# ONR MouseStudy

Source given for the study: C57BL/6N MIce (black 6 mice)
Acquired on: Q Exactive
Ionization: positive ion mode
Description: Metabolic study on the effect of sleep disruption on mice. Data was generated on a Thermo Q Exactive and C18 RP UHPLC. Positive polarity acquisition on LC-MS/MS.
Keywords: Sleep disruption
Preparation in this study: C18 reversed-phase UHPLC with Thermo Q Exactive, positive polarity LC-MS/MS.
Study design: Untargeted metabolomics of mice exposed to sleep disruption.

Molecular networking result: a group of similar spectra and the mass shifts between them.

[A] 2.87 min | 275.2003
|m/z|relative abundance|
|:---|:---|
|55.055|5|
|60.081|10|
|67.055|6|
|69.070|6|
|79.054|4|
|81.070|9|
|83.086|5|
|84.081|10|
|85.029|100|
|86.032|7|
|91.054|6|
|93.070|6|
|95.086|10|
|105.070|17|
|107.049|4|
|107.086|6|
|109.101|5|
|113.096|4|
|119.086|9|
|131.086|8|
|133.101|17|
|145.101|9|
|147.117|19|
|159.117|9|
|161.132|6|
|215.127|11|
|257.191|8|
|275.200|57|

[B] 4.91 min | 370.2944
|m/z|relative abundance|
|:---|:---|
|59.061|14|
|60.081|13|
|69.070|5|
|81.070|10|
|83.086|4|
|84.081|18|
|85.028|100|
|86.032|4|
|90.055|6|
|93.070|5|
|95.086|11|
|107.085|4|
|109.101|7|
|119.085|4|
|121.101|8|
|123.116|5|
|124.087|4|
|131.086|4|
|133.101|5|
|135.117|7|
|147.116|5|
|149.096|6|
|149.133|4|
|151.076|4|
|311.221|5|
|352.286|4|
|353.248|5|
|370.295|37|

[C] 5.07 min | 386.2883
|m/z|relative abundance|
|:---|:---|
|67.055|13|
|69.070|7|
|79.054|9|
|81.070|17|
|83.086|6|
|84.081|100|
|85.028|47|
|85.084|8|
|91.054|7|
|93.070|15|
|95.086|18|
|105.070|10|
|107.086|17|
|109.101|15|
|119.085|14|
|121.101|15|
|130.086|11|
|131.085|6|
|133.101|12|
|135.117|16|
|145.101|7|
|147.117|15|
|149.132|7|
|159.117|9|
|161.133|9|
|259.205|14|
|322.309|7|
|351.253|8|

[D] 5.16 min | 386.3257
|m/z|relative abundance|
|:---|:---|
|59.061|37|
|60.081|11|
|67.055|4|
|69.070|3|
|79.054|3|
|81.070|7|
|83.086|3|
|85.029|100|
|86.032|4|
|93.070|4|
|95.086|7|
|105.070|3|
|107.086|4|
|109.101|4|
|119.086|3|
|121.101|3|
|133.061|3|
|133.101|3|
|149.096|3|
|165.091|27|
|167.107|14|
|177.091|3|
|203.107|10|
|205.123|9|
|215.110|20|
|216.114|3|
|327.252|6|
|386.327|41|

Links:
B vs A: delta m/z 95.094, +C3H13NO2
C vs B: delta m/z 15.994, +O
D vs B: delta m/z 16.031, +CH4

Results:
B: Assigned ions: 85.028 C4H5O2+, 84.081 C5H10N+, 60.081 C3H10N+. Lipid: CAR 14:1 (C21H39NO4, [M+H]+).
A: Main product ions: 147.117 C11H15+, 105.070 C8H9+, 95.086 C7H11+, 85.029 C4H5O2+. Ion formula C18H27O2+; adduct and structure open.
C: acylcarnitine; CAR 14:1;O; C21H39NO5; [M+H]+.
D: CAR 15:0, C22H43NO4, [M+H]+; acylcarnitine by its class-specific fragments.
